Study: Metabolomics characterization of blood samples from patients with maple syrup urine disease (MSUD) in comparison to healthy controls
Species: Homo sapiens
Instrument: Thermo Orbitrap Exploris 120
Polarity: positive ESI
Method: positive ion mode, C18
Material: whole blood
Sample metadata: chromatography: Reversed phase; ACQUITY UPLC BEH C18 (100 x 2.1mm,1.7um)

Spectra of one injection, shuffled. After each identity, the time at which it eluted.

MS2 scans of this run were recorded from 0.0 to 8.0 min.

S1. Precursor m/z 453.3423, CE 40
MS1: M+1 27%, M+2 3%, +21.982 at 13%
Masse 453.3422 Int. 100 (C24H45N4O4+ (precursor))
Masse 114.0913 Int. 97 (C6H12NO+)
Masse 209.1642 Int. 61 (C12H21N2O+)
Masse 96.0809 Int. 45 (C6H10N+)
Masse 322.2480 Int. 35 (C18H32N3O2+)
Masse 435.3315 Int. 33
Masse 113.1073 Int. 23 (C6H13N2+)
Masse 226.1908 Int. 16 (C12H24N3O+)
Masse 228.1582 Int. 15
Masse 69.0703 Int. 14 (C5H9+)
Masse 227.1739 Int. 10
Masse 436.3336 Int. 7
Masse 210.1697 Int. 6
Masse 79.0546 Int. 6 (C6H7+)
Masse 323.2497 Int. 6
Masse 340.2601 Int. 5 (C18H34N3O3+)
Masse 115.0944 Int. 4
Masse 339.2744 Int. 4 (C18H35N4O2+)
Result: The ion is C24H45N4O4+. Confidence 0.99. Elutes at 4.1 min.

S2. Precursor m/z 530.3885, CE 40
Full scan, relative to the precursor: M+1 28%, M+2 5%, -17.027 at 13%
Masse 89.0600 Int. 100 (C4H9O2+)
Masse 147.1012 Int. 62 (C7H15O3+)
Masse 59.0496 Int. 38 (C3H7O+)
Masse 205.1429 Int. 35 (C10H21O4+)
Masse 263.1852 Int. 10 (C13H27O5+)
Masse 87.0444 Int. 8 (C4H7O2+)
Masse 117.0909 Int. 6 (C6H13O2+)
Masse 57.0340 Int. 5 (C3H5O+)
Masse 103.0756 Int. 5 (C5H11O2+)
Result: Ion C25H56NO10+, likely [M+NH4]+ of C25H52O10; structure open. Confidence 0.97. Elutes at 5.9 min.
Possible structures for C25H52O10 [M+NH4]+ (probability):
  0.08 CC(CO)OCC(C)OCC(C)OCC(C)OCC(C)OCC(C)OCC(C)OCCOCCO (in silico)
  0.03 COCC(O)COC(C)COC(C)COC(C)COC(C)COC(C)COC(C)COC(C)CO
  0.89 none of these

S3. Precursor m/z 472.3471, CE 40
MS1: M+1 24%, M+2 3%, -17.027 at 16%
Masse 89.0600 Int. 100 (C4H9O2+)
Masse 147.1013 Int. 56 (C7H15O3+)
Masse 59.0497 Int. 32 (C3H7O+)
Masse 205.1430 Int. 27 (C10H21O4+)
Masse 87.0443 Int. 9 (C4H7O2+)
Masse 263.1852 Int. 9
Masse 455.3199 Int. 8
Masse 103.0758 Int. 4 (C5H11O2+)
Result: Ion C22H50NO9+, likely [M+NH4]+ of C22H46O9; structure open. Confidence 0.99. Elutes at 5.8 min.

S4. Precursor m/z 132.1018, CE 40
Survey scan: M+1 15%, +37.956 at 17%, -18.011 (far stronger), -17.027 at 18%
Masse 86.0967 Int. 100 (C5H12N+ (loss of CH2O2))
Masse 105.0705 Int. 30
Masse 90.9037 Int. 26
Masse 91.0556 Int. 14
Masse 70.9808 Int. 11
Masse 129.9262 Int. 11
Masse 113.9421 Int. 8
Result: Ion C6H14NO2+, likely [M+H]+ of C6H13NO2; structure open. Confidence 0.95. Elutes at 5.4 min.
Possible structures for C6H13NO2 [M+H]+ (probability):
  0.15 Leucine, CC(C)CC(N)C(=O)O
  0.04 Isoleucine, CCC(C)C(N)C(=O)O
  0.04 Norleucine, CCCCC(N)C(=O)O
  0.77 none of these

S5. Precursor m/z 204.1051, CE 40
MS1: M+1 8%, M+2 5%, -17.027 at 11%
Masse 187.0784 Int. 100 (C9H15O2S+ (loss of NH3))
Masse 100.1123 Int. 89 (C6H14N+)
Masse 204.1047 Int. 83 (C9H18NO2S+ (precursor))
Masse 58.9956 Int. 53 (C2H3S+)
Masse 81.0702 Int. 47 (C6H9+)
Masse 158.0999 Int. 33 (C8H16NS+ (loss of CH2O2))
Masse 149.0228 Int. 27
Masse 86.9901 Int. 27 (C3H3OS+)
Masse 55.0548 Int. 26 (C4H7+)
Masse 115.0574 Int. 16 (C6H11S+ (loss of C3H7NO2))
Masse 76.0222 Int. 16 (C2H6NS+)
Masse 105.0010 Int. 16 (C3H5O2S+ (loss of C6H13N))
Masse 188.0726 Int. 14
Masse 73.0110 Int. 12 (C3H5S+)
Masse 61.0112 Int. 9 (C2H5S+)
Masse 83.0861 Int. 9 (C6H11+)
Masse 116.0538 Int. 8 (C5H10NS+ (loss of C4H8O2))
Masse 145.0351 Int. 7
Masse 55.0184 Int. 7 (C3H3O+)
Masse 57.0703 Int. 7 (C4H9+)
Masse 146.0587 Int. 7
Masse 84.9601 Int. 6
Masse 141.0730 Int. 6 (C8H13S+ (loss of CH5NO2))
Masse 79.0549 Int. 5 (C6H7+)
Masse 180.9585 Int. 5
Masse 88.0396 Int. 5 (C3H6NO2+)
Masse 69.0701 Int. 5 (C5H9+)
Masse 121.0287 Int. 4
Masse 107.0858 Int. 4 (C8H11+ (loss of CH7NO2S))
Result: Ion C9H18NO2S+, likely [M+H]+ of C9H17NO2S; structure open. Class: Carboxylic acids and derivatives. Confidence 0.99. Elutes at 4.8 min.
Possible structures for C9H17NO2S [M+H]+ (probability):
  0.27 2-pentyl-1,3-thiazolidine-4-carboxylic acid, CCCCCC1NC(C(=O)O)CS1
  0.12 2-pentan-2-yl-1,3-thiazolidine-4-carboxylic acid, CCCC(C)C1NC(C(=O)O)CS1
  0.04 CC(C)CCC1NC(C(=O)O)CS1 (in silico)
  0.03 CCC(C)CC1NC(C(=O)O)CS1 (in silico)
  0.54 none of these

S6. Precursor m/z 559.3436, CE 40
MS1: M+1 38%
Masse 86.0967 Int. 100 (C5H12N+)
Masse 315.1653 Int. 19 (C13H23N4O5+)
Masse 297.1559 Int. 14 (C13H21N4O4+)
Masse 171.1126 Int. 13 (C8H15N2O2+)
Masse 410.2389 Int. 12 (C19H32N5O5+)
Masse 428.2487 Int. 11
Masse 400.2527 Int. 11
Masse 173.1286 Int. 10 (C8H17N2O2+)
Masse 69.0702 Int. 8 (C5H9+)
Masse 70.0656 Int. 8 (C4H8N+)
Masse 559.3443 Int. 7 (C25H47N6O8+ (precursor))
Masse 269.1618 Int. 6 (C12H21N4O3+)
Masse 84.0807 Int. 6 (C5H10N+)
Masse 228.1343 Int. 6 (C10H18N3O3+)
Masse 155.1181 Int. 5 (C8H15N2O+)
Masse 287.1735 Int. 5
Masse 184.0718 Int. 4 (C7H10N3O3+)
Masse 60.0450 Int. 4 (C2H6NO+)
Masse 202.0829 Int. 4 (C7H12N3O4+)
Result: Ion C25H47N6O8+, likely [M+H]+ of C25H46N6O8; structure open. Confidence 0.98. Elutes at 4.8 min.

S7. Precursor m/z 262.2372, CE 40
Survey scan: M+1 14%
Masse 262.2369 Int. 100 (C14H32NO3+ (precursor))
Masse 200.2003 Int. 45 (C12H26NO+ (loss of C2H6O2))
Masse 88.0760 Int. 17 (C4H10NO+)
Masse 70.0655 Int. 11 (C4H8N+)
Masse 102.0914 Int. 10 (C5H12NO+)
Masse 219.9841 Int. 5
Masse 220.9814 Int. 5
Masse 57.0704 Int. 5 (C4H9+)
Masse 201.2041 Int. 5
Masse 71.0860 Int. 3 (C5H11+)
Masse 244.2286 Int. 3
Masse 202.9712 Int. 2
Result: The ion is C14H32NO3+. Confidence 1.00. Elutes at 5.4 min.

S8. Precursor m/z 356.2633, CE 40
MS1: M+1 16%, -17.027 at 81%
Masse 89.0600 Int. 100 (C4H9O2+)
Masse 147.1012 Int. 44 (C7H15O3+)
Masse 339.2368 Int. 33 (C16H35O7+ (loss of NH3))
Masse 59.0498 Int. 21 (C3H7O+)
Masse 205.1440 Int. 18
Masse 161.0968 Int. 8 (C11H13O+)
Masse 87.0447 Int. 8 (C4H7O2+)
Masse 73.0476 Int. 8
Masse 303.0614 Int. 8
Masse 340.2419 Int. 6
Masse 263.1873 Int. 5
Masse 213.8903 Int. 5
Masse 249.1864 Int. 4
Result: Ion C16H38NO7+, likely [M+NH4]+ of C16H34O7; structure open. Confidence 0.93. Elutes at 4.8 min.
Possible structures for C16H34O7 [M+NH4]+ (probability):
  0.11 CC(O)COC(C)COC(C)COC(C)COCCOCCO
  0.04 CC(CO)OCC(C)OCC(C)OCC(C)OCCOCCO (in silico)
  0.85 none of these

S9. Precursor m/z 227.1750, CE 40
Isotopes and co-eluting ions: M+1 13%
Masse 227.1749 Int. 100 (C12H23N2O2+ (precursor))
Masse 96.0810 Int. 25 (C6H10N+)
Masse 114.0913 Int. 18 (C6H12NO+)
Masse 209.1640 Int. 14
Masse 100.1122 Int. 9 (C6H14N+)
Masse 69.0702 Int. 9 (C5H9+)
Masse 79.0545 Int. 4 (C6H7+)
Masse 113.1068 Int. 4 (C6H13N2+)
Masse 55.0544 Int. 2 (C4H7+)
Masse 210.1656 Int. 2
Masse 97.0652 Int. 1 (C6H9O+)
Masse 97.0836 Int. 1
Masse 73.0655 Int. 1 (C4H9O+)
Result: The ion is C12H23N2O2+. Confidence 0.99. Elutes at 4.4 min.

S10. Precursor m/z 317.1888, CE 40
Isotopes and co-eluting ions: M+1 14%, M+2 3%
Masse 317.1892 Int. 100 (C15H29N2O3S+ (precursor))
Masse 196.1694 Int. 63 (C12H22NO+)
Masse 254.1565 Int. 28 (C14H24NOS+ (loss of CH5NO2))
Masse 300.1627 Int. 21 (C15H26NO3S+ (loss of NH3))
Masse 97.0112 Int. 15 (C5H5S+)
Masse 95.0861 Int. 9 (C7H11+)
Masse 272.1669 Int. 9
Masse 81.0703 Int. 8 (C6H9+)
Masse 237.1302 Int. 8 (C14H21OS+ (loss of CH8N2O2))
Masse 67.0545 Int. 7 (C5H7+)
Masse 137.0418 Int. 7 (C8H9S+)
Masse 58.9955 Int. 7 (C2H3S+)
Masse 93.0701 Int. 6 (C7H9+)
Masse 69.0701 Int. 6 (C5H9+)
Masse 197.1719 Int. 5
Masse 76.0214 Int. 5 (C2H6NS+)
Masse 79.0543 Int. 5 (C6H7+)
Masse 56.0500 Int. 5 (C3H6N+)
Masse 87.0262 Int. 4 (C4H7S+)
Masse 271.1846 Int. 4 (C14H27N2OS+ (loss of CH2O2))
Masse 255.1598 Int. 4
Masse 177.1266 Int. 3 (C12H17O+)
Masse 86.0060 Int. 3 (C3H4NS+)
Masse 211.1168 Int. 3
Masse 113.0414 Int. 3 (C6H9S+)
Masse 107.0862 Int. 3 (C8H11+)
Masse 161.1314 Int. 3
Masse 226.1620 Int. 3 (C13H24NS+ (loss of C2H5NO3))
Masse 301.1621 Int. 3
Result: Best ion formula, uncertain: C15H29N2O3S+. Confidence 0.88. Elutes at 5.5 min.

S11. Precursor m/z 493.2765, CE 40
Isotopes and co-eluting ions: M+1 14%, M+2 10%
Masse 493.2767 Int. 100 (C22H46KO9+ (precursor))
Masse 89.0601 Int. 6 (C4H9O2+)
Masse 73.0285 Int. 3 (C3H5O2+)
Masse 303.0747 Int. 3
Masse 133.0847 Int. 2
Masse 306.6913 Int. 2
Result: Ion C22H46KO9+, likely [M+K]+ of C22H46O9; structure open. Class: Organooxygen compounds. Another ion of the same compound would help confirm this. Confidence 0.92. Elutes at 5.8 min.

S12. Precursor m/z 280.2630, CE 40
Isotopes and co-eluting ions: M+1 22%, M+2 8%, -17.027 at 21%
Masse 280.2630 Int. 100 (C18H34NO+ (precursor))
Masse 263.2373 Int. 70 (C18H31O+ (loss of NH3))
Masse 69.0703 Int. 63 (C5H9+)
Masse 150.0267 Int. 55
Masse 81.0702 Int. 51 (C6H9+)
Masse 149.0232 Int. 50
Masse 95.0860 Int. 49 (C7H11+)
Masse 55.0547 Int. 47 (C4H7+)
Masse 245.2250 Int. 38
Masse 67.0544 Int. 37 (C5H7+)
Masse 89.0593 Int. 36
Masse 109.1013 Int. 33 (C8H13+)
Masse 83.0857 Int. 32 (C6H11+)
Masse 97.1014 Int. 23 (C7H13+)
Masse 57.0704 Int. 19 (C4H9+)
Masse 121.1017 Int. 15 (C9H13+)
Masse 93.0703 Int. 12 (C7H9+)
Masse 84.9599 Int. 12
Masse 59.0498 Int. 11 (C3H7O+)
Masse 237.9708 Int. 11
Masse 163.1478 Int. 10 (C12H19+)
Masse 125.0948 Int. 10
Masse 123.1172 Int. 9 (C9H15+)
Masse 133.1011 Int. 9 (C10H13+)
Masse 165.1631 Int. 9 (C12H21+)
Masse 107.0863 Int. 9 (C8H11+)
Masse 198.1845 Int. 9 (C12H24NO+ (loss of C6H10))
Masse 105.0699 Int. 9 (C8H9+)
Masse 264.2438 Int. 8
Masse 135.1173 Int. 8 (C10H15+)
Masse 179.1762 Int. 8
Masse 137.1327 Int. 8 (C10H17+)
Masse 64.9407 Int. 8
Masse 100.0744 Int. 8
Masse 71.0859 Int. 7 (C5H11+)
Masse 73.0472 Int. 7
Result: The ion is C18H34NO+. Confidence 0.98. Elutes at 4.4 min.

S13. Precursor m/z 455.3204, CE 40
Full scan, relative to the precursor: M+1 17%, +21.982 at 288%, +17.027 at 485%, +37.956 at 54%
Masse 89.0600 Int. 100 (C4H9O2+)
Masse 147.1011 Int. 39 (C7H15O3+)
Masse 59.0497 Int. 37 (C3H7O+)
Masse 205.1433 Int. 11 (C10H21O4+)
Masse 87.0441 Int. 7 (C4H7O2+)
Masse 129.0914 Int. 4 (C7H13O2+)
Result: Ion C22H47O9+, likely [M+H]+ of C22H46O9; structure open. Confidence 0.98. Elutes at 5.8 min.

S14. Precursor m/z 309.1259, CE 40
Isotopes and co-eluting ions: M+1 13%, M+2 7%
Masse 309.1260 Int. 100 (C15H21N2O3S+ (precursor))
Masse 128.0527 Int. 87 (C6H10NS+)
Masse 174.0582 Int. 82 (C7H12NO2S+)
Masse 91.0546 Int. 24 (C7H7+)
Masse 100.0396 Int. 19 (C4H6NO2+)
Masse 263.1206 Int. 15 (C14H19N2OS+ (loss of CH2O2))
Masse 59.0610 Int. 15 (C2H7N2+)
Masse 136.0757 Int. 11 (C8H10NO+)
Masse 177.1018 Int. 10 (C10H13N2O+)
Masse 146.0630 Int. 9 (C6H12NOS+)
Masse 87.0262 Int. 7 (C4H7S+)
Masse 175.0599 Int. 5
Masse 129.0550 Int. 4
Masse 58.9954 Int. 4 (C2H3S+)
Masse 102.0368 Int. 4 (C4H8NS+)
Masse 303.0303 Int. 4
Masse 174.0926 Int. 4
Masse 54.0343 Int. 4 (C3H4N+)
Result: The ion is C15H21N2O3S+. Class: Carboxylic acids and derivatives. Confidence 1.00. Elutes at 4.6 min.

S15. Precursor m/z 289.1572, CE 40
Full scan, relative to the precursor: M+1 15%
Masse 289.1579 Int. 100 (C13H25N2O3S+ (precursor))
Masse 168.1384 Int. 33 (C10H18NO+)
Masse 226.1258 Int. 24 (C12H20NOS+ (loss of CH5NO2))
Masse 272.1311 Int. 14 (C13H22NO3S+ (loss of NH3))
Masse 97.0109 Int. 14 (C5H5S+)
Masse 244.1373 Int. 11 (C12H22NO2S+ (loss of CH3NO))
Masse 149.0963 Int. 11 (C10H13O+)
Masse 86.0058 Int. 8 (C3H4NS+)
Masse 81.0708 Int. 6 (C6H9+)
Masse 242.9515 Int. 6
Masse 79.0546 Int. 5 (C6H7+)
Masse 67.0544 Int. 5 (C5H7+)
Masse 191.0883 Int. 5 (C12H15S+ (loss of CH10N2O3))
Masse 183.0843 Int. 5 (C10H15OS+)
Masse 243.1507 Int. 5
Masse 121.1014 Int. 5 (C9H13+)
Masse 56.0501 Int. 4 (C3H6N+)
Masse 107.0850 Int. 4 (C8H11+)
Masse 132.0100 Int. 4
Masse 58.9952 Int. 4 (C2H3S+)
Masse 260.9619 Int. 4
Masse 140.0001 Int. 3
Result: Best formula C13H24N2O3S as [M+H]+; not identified further. Elutes at 4.1 min.

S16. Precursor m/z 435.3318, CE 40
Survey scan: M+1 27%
Masse 435.3317 Int. 100 (C24H43N4O3+ (precursor))
Masse 114.0914 Int. 85 (C6H12NO+)
Masse 209.1641 Int. 57 (C12H21N2O+)
Masse 96.0809 Int. 31 (C6H10N+)
Masse 322.2480 Int. 25 (C18H32N3O2+)
Masse 113.1074 Int. 24 (C6H13N2+)
Masse 226.1911 Int. 17 (C12H24N3O+)
Masse 69.0702 Int. 12 (C5H9+)
Masse 210.1662 Int. 5
Masse 208.1807 Int. 4 (C12H22N3+)
Masse 79.0543 Int. 4 (C6H7+)
Masse 70.0650 Int. 4 (C4H8N+)
Masse 115.0939 Int. 4
Result: The ion is C24H43N4O3+. Another ion of the same compound would help confirm this. Confidence 0.91. Elutes at 4.1 min.
